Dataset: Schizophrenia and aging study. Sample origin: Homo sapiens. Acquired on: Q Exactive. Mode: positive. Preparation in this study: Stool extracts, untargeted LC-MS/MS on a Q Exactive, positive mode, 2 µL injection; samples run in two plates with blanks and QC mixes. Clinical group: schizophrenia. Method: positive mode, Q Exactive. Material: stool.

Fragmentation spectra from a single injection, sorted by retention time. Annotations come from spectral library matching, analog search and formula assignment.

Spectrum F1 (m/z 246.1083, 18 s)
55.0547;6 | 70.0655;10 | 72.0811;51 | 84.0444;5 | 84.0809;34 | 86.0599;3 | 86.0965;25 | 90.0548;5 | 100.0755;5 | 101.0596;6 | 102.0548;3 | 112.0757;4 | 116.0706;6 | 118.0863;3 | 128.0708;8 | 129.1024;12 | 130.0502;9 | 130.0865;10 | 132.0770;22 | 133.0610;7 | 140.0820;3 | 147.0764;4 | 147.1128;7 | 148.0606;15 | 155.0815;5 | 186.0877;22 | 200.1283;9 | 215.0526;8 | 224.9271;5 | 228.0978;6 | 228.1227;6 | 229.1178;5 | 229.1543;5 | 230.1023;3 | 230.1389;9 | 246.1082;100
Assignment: Composition C9H16N3O5+; not identified further. Confidence 0.96.
Peaks:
- 246.1082 = C9H16N3O5+ precursor
- 228.0978 = C9H14N3O4+
- 186.0877 = C7H12N3O3+
- 155.0815 = C7H11N2O2+
- 148.0606 = C5H10NO4+
- 147.1128 = C6H15N2O2+
- 147.0764 = C5H11N2O3+
- 140.0820 = C6H10N3O+
- 133.0610 = C4H9N2O3+
- 132.0770 = C4H10N3O2+
- 130.0865 = C6H12NO2+
- 130.0502 = C5H8NO3+
- 129.1024 = C6H13N2O+
- 128.0708 = C6H10NO2+
- 118.0863 = C5H12NO2+
- 116.0706 = C5H10NO2+
- 112.0757 = C6H10NO+
- 102.0548 = C4H8NO2+
- 101.0596 = C5H9O2+
- 100.0755 = C5H10NO+
- 90.0548 = C3H8NO2+
- 86.0965 = C5H12N+
- 86.0599 = C4H8NO+
- 84.0809 = C5H10N+
- 84.0444 = C4H6NO+
- 72.0811 = C4H10N+
- 70.0655 = C4H8N+
- 55.0547 = C4H7+

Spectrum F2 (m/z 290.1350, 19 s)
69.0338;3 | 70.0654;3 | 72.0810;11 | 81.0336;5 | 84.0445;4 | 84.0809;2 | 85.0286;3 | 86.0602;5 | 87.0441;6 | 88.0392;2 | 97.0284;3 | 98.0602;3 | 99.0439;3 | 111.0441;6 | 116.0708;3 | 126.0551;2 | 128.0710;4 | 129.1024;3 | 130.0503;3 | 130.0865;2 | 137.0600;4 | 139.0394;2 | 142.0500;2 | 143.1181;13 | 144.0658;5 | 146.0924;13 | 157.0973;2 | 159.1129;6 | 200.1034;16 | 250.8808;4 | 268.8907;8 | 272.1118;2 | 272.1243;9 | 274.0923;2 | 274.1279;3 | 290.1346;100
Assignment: Best ion formula, uncertain: C11H20N3O6+. Confidence 0.75.
Peaks:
- 290.1346 = C11H20N3O6+ precursor
- 272.1243 = C11H18N3O5+
- 200.1034 = C8H14N3O3+
- 159.1129 = C7H15N2O2+
- 157.0973 = C7H13N2O2+
- 146.0924 = C5H12N3O2+
- 144.0658 = C6H10NO3+
- 143.1181 = C7H15N2O+
- 142.0500 = C6H8NO3+
- 139.0394 = C7H7O3+
- 137.0600 = C8H9O2+
- 130.0865 = C6H12NO2+
- 130.0503 = C5H8NO3+
- 129.1024 = C6H13N2O+
- 128.0710 = C6H10NO2+
- 126.0551 = C6H8NO2+
- 116.0708 = C5H10NO2+
- 111.0441 = C6H7O2+
- 99.0439 = C5H7O2+
- 98.0602 = C5H8NO+
- 97.0284 = C5H5O2+
- 88.0392 = C3H6NO2+
- 87.0441 = C4H7O2+
- 86.0602 = C4H8NO+
- 85.0286 = C4H5O2+
- 84.0809 = C5H10N+
- 84.0445 = C4H6NO+
- 81.0336 = C5H5O+
- 72.0810 = C4H10N+
- 70.0654 = C4H8N+
- 69.0338 = C4H5O+

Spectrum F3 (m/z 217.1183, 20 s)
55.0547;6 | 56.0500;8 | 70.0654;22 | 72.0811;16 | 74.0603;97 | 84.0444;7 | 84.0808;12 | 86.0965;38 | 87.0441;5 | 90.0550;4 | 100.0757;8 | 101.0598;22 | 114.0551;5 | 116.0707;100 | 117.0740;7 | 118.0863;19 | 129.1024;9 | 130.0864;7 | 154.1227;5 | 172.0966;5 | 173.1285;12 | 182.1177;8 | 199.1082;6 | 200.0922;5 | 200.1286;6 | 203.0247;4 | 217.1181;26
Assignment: [M+H]+ of C9H16N2O4. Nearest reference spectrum H-thr-pro-oh, CC(O)C(N)C(=O)N1CCCC1C(=O)O; the fit is partial, so an isomer is as likely. Class: Carboxylic acids and derivatives.
Peaks:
- 217.1181 = C9H17N2O4+ precursor
- 199.1082 = C9H15N2O3+
- 172.0966 = C8H14NO3+
- 130.0864 = C6H12NO2+
- 129.1024 = C6H13N2O+
- 116.0707 = C5H10NO2+
- 114.0551 = C5H8NO2+
- 100.0757 = C5H10NO+
- 90.0550 = C3H8NO2+
- 86.0965 = C5H12N+
- 84.0808 = C5H10N+
- 84.0444 = C4H6NO+
- 74.0603 = C3H8NO+
- 72.0811 = C4H10N+
- 70.0654 = C4H8N+
- 56.0500 = C3H6N+

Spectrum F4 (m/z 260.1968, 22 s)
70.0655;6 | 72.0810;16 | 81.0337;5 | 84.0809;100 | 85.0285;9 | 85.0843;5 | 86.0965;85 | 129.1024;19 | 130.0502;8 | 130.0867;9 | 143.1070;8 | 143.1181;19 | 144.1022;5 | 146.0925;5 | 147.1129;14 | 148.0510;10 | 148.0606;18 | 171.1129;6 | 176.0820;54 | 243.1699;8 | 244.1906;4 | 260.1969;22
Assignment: C12H26N3O3+; most likely C12H25N3O3 as [M+H]+. No structure assigned. Class: Carboxylic acids and derivatives. Confidence 0.93.
Peaks:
- 260.1969 = C12H26N3O3+ precursor
- 243.1699 = C12H23N2O3+
- 171.1129 = C8H15N2O2+
- 147.1129 = C6H15N2O2+
- 146.0925 = C5H12N3O2+
- 144.1022 = C7H14NO2+
- 143.1181 = C7H15N2O+
- 143.1070 = C8H15O2+
- 130.0867 = C6H12NO2+
- 130.0502 = C5H8NO3+
- 129.1024 = C6H13N2O+
- 86.0965 = C5H12N+
- 85.0285 = C4H5O2+
- 84.0809 = C5H10N+
- 81.0337 = C5H5O+
- 72.0810 = C4H10N+
- 70.0655 = C4H8N+
Possible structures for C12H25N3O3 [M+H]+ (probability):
- isoleucyl-lysine, CCC(C)C(N)C(=O)NC(CCCCN)C(=O)O: 0.17
- leucyllysine, CC(C)CC(N)C(=O)NC(CCCCN)C(=O)O: 0.10
- H-Lys-Leu-OH, CC(C)CC(NC(=O)C(N)CCCCN)C(=O)O: 0.04
- Lysyl-Isoleucine, CCC(C)C(NC(=O)C(N)CCCCN)C(=O)O: 0.04
- none of these: 0.65

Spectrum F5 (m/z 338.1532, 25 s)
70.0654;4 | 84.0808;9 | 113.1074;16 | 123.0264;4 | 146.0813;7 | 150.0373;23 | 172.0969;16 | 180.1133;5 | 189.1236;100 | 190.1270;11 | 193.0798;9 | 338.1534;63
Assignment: C16H24N3O3S+; most likely C16H23N3O3S as [M+H]+. No structure assigned. Confidence 0.95.
Peaks:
- 338.1534 = C16H24N3O3S+ precursor
- 193.0798 = C10H13N2S+
- 189.1236 = C8H17N2O3+
- 180.1133 = C9H14N3O+
- 172.0969 = C8H14NO3+
- 150.0373 = C8H8NS+
- 146.0813 = C6H12NO3+
- 123.0264 = C7H7S+
- 113.1074 = C6H13N2+
- 84.0808 = C5H10N+
- 70.0654 = C4H8N+

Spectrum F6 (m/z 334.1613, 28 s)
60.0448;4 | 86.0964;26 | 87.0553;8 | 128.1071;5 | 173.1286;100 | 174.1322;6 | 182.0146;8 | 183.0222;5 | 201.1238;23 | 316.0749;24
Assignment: C13H24N3O7+; most likely C13H23N3O7 as [M+H]+. No structure assigned. Class: Polypeptides. Confidence 0.94.
Peaks:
- 201.1238 = C9H17N2O3+
- 173.1286 = C8H17N2O2+
- 128.1071 = C7H14NO+
- 87.0553 = C3H7N2O+
- 86.0964 = C5H12N+
- 60.0448 = C2H6NO+

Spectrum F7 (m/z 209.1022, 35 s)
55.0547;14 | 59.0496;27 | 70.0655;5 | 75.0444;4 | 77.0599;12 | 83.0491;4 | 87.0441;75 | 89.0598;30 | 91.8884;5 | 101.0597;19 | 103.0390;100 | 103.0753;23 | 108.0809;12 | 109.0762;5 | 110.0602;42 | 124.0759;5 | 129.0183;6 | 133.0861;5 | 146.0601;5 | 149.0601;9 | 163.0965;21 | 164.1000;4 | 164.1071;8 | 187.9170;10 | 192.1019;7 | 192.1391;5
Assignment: Composition C8H17O6+; not identified further. Confidence 0.97.
Peaks:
- 163.0965 = C7H15O4+
- 133.0861 = C6H13O3+
- 129.0183 = C5H5O4+
- 103.0753 = C5H11O2+
- 103.0390 = C4H7O3+
- 101.0597 = C5H9O2+
- 89.0598 = C4H9O2+
- 87.0441 = C4H7O2+
- 83.0491 = C5H7O+
- 77.0599 = C3H9O2+
- 75.0444 = C3H7O2+
- 59.0496 = C3H7O+
- 55.0547 = C4H7+

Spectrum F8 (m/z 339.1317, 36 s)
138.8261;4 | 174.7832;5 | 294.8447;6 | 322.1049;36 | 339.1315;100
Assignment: Composition C17H20N2NaO4+; not identified further. Another ion of the same compound would help confirm this. Confidence 0.97.
Peaks:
- 339.1315 = C17H20N2NaO4+ precursor
- 322.1049 = C17H17NNaO4+

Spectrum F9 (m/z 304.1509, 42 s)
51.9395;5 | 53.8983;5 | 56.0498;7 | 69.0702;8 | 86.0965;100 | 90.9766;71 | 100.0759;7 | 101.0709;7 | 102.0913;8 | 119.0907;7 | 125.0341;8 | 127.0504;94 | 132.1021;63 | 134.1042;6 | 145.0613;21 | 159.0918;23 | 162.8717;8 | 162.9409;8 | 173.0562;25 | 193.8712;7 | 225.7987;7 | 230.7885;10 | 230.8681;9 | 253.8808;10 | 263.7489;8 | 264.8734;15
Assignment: C12H22N3O6+; most likely C12H21N3O6 as [M+H]+. No structure assigned. Confidence 0.93.
Peaks:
- 173.0562 = C6H9N2O4+
- 159.0918 = C10H11N2+
- 145.0613 = C5H9N2O3+
- 132.1021 = C6H14NO2+
- 127.0504 = C5H7N2O2+
- 125.0341 = C5H5N2O2+
- 102.0913 = C5H12NO+
- 101.0709 = C4H9N2O+
- 100.0759 = C5H10NO+
- 86.0965 = C5H12N+
- 69.0702 = C5H9+
- 56.0498 = C3H6N+
Possible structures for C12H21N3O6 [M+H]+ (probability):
- Gly-Asp-Ile, CCC(C)C(NC(=O)C(CC(=O)O)NC(=O)CN)C(=O)O: 0.08
- Gly-Asp-Leu, CC(C)CC(NC(=O)C(CC(=O)O)NC(=O)CN)C(=O)O: 0.06
- none of these: 0.86

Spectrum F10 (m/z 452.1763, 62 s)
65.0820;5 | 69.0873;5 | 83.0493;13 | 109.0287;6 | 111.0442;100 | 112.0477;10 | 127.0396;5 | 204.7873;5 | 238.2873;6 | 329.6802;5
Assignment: C18H30NO12+; most likely C18H26O12 as [M+NH4]+. No structure assigned. Confidence 0.95.
Peaks:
- 127.0396 = C6H7O3+
- 111.0442 = C6H7O2+
- 109.0287 = C6H5O2+
- 83.0493 = C5H7O+

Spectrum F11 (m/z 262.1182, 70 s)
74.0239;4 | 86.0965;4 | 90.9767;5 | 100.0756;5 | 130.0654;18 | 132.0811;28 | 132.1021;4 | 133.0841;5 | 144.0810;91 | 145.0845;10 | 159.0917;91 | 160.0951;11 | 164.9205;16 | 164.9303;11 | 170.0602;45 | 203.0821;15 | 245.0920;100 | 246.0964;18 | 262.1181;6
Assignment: [M+H]+, C13H15N3O3, c1ccc2[nH]cc(CC(N)C(=O)NCC(=O)O)c2c1, Trp-gly [level 2].
Peaks:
- 262.1181 = C13H16N3O3+ precursor
- 245.0920 = C13H13N2O3+
- 203.0821 = C11H11N2O2+
- 170.0602 = C11H8NO+
- 159.0917 = C10H11N2+ tryptophan immonium
- 144.0810 = C10H10N+
- 132.0811 = C9H10N+ (piece *Cc1c[nH]c2ccccc12)
- 130.0654 = C9H8N+ indolylmethyl (quinolinium)
- 74.0239 = C2H4NO2+

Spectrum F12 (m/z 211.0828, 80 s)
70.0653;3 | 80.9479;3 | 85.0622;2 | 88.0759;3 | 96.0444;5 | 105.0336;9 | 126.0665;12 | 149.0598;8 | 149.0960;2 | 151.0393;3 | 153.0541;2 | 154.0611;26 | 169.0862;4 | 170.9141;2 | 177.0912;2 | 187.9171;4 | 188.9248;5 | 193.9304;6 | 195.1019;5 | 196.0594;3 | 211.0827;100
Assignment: C8H11N4O3+; most likely C8H10N4O3 as [M+H]+. No structure assigned. Class: Imidazopyrimidines. Confidence 0.97.
Peaks:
- 211.0827 = C8H11N4O3+ precursor
- 196.0594 = C7H8N4O3+•
- 154.0611 = C6H8N3O2+
- 126.0665 = C5H8N3O+
- 96.0444 = C5H6NO+
- 70.0653 = C4H8N+
Possible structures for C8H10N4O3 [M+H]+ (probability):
- 1,3,7-trimethyluric acid, Cn1c(=O)c2c(nc(O)n2C)n(C)c1=O: 0.41
- 1,7,9-trimethyl-3H-purine-2,6,8-trione, Cn1c(=O)[nH]c2c(c1=O)n(C)c(=O)n2C: 0.12
- 1,3,9-trimethyluric acid, Cn1c(=O)c2[nH]c(=O)n(C)c2n(C)c1=O: 0.10
- none of these: 0.37

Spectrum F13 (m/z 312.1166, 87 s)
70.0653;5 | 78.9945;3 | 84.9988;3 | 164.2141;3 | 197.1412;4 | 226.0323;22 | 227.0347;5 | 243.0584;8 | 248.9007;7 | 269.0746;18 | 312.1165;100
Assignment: C17H18N3OS+; most likely C17H17N3OS as [M+H]+. No structure assigned. Confidence 0.93.
Peaks:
- 312.1165 = C17H18N3OS+ precursor
- 269.0746 = C15H13N2OS+
- 243.0584 = C13H11N2OS+
- 226.0323 = C13H8NOS+
- 70.0653 = C4H8N+
Possible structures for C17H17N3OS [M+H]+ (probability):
- 6-piperazin-1-ylbenzo[b][1,4]benzothiazepin-2-ol, Oc1ccc2c(c1)Sc1ccccc1C(N1CCNCC1)=N2: 0.52
- 6-piperazin-1-ylbenzo[b][1,4]benzothiazepin-9-ol, Oc1ccc2c(c1)Sc1ccccc1N=C2N1CCNCC1: 0.05
- none of these: 0.43

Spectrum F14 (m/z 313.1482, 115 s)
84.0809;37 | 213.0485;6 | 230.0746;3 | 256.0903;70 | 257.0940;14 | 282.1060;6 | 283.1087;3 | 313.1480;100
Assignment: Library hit: olanzapine; C17H20N4S; [M+H]+; Cc1cc2c(s1)Nc1ccccc1N=C2N1CCN(C)CC1. Alternative with the same formula: Cc1cc2c(s1)=Nc1ccccc1NC=2N1CCN(C)CC1. Belongs to Benzodiazepines.
Peaks:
- 313.1480 = C17H21N4S+ precursor
- 282.1060 = C16H16N3S+
- 256.0903 = C14H14N3S+
- 230.0746 = C12H12N3S+
- 213.0485 = C12H9N2S+
- 84.0809 = C5H10N+

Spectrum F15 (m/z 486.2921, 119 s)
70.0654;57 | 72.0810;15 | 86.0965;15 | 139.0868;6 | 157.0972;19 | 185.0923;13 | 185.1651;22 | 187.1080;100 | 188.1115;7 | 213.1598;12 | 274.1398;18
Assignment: C22H40N5O7+; most likely C22H39N5O7 as [M+H]+. No structure assigned. Class: Polypeptides. Confidence 1.00.
Peaks:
- 274.1398 = C11H20N3O5+
- 213.1598 = C11H21N2O2+
- 187.1080 = C8H15N2O3+
- 185.1651 = C10H21N2O+
- 185.0923 = C8H13N2O3+
- 157.0972 = C7H13N2O2+
- 139.0868 = C7H11N2O+
- 86.0965 = C5H12N+
- 72.0810 = C4H10N+
- 70.0654 = C4H8N+
Possible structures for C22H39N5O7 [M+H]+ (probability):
- CC(C)CC(NC(=O)C(N)C(C)C)C(=O)NC(CO)C(=O)N1CCCC1C(=O)NC(C)C(=O)O: 0.11
- CCC(C)C(NC(=O)C(N)C(C)C)C(=O)NC(CO)C(=O)N1CCCC1C(=O)NC(C)C(=O)O (in silico): 0.03
- none of these: 0.86

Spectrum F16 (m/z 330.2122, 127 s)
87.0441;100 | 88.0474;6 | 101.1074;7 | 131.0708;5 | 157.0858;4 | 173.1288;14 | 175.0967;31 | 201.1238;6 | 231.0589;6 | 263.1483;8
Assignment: Composition C13H32NO8+; not identified further. Another ion of the same compound would help confirm this. Confidence 0.93.
Peaks:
- 263.1483 = C12H23O6+
- 175.0967 = C8H15O4+
- 157.0858 = C8H13O3+
- 131.0708 = C6H11O3+
- 87.0441 = C4H7O2+

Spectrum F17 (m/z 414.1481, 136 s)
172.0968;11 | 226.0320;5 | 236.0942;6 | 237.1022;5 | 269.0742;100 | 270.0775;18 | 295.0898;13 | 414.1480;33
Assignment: C21H24N3O4S+; most likely C21H23N3O4S as [M+H]+. No structure assigned. Class: Benzothiazepines. Confidence 0.98.
Peaks:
- 414.1480 = C21H24N3O4S+ precursor
- 295.0898 = C17H15N2OS+
- 269.0742 = C15H13N2OS+
- 237.1022 = C15H13N2O+
- 226.0320 = C13H8NOS+
- 172.0968 = C8H14NO3+
Possible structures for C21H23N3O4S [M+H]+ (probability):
- O=C(O)COCCN1CCN(C2=Nc3ccc(O)cc3Sc3ccccc32)CC1 (in silico): 0.17
- none of these: 0.83

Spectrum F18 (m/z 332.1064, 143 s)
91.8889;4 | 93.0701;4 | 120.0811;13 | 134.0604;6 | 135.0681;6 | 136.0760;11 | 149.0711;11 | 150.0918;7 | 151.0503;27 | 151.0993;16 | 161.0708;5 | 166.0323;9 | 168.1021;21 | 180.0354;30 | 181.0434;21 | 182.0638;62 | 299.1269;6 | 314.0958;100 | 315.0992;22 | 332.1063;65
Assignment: C16H18N3O3S+; most likely C16H17N3O3S as [M+H]+. No structure assigned. Class: Benzimidazoles. Confidence 0.99.
Peaks:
- 332.1063 = C16H18N3O3S+ precursor
- 314.0958 = C16H16N3O2S+
- 182.0638 = C9H12NOS+
- 181.0434 = C8H9N2OS+
- 180.0354 = C8H8N2OS+•
- 168.1021 = C9H14NO2+
- 166.0323 = C8H8NOS+
- 161.0708 = C9H9N2O+
- 151.0993 = C9H13NO+•
- 151.0503 = C7H7N2O2+
- 150.0918 = C9H12NO+
- 149.0711 = C8H9N2O+
- 136.0760 = C8H10NO+
- 134.0604 = C8H8NO+
- 120.0811 = C8H10N+
- 93.0701 = C7H9+
Possible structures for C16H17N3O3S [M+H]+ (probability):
- COc1c(C)cnc(CS(=O)c2nc3ccc(O)cc3[nH]2)c1C: 0.30
- none of these: 0.70
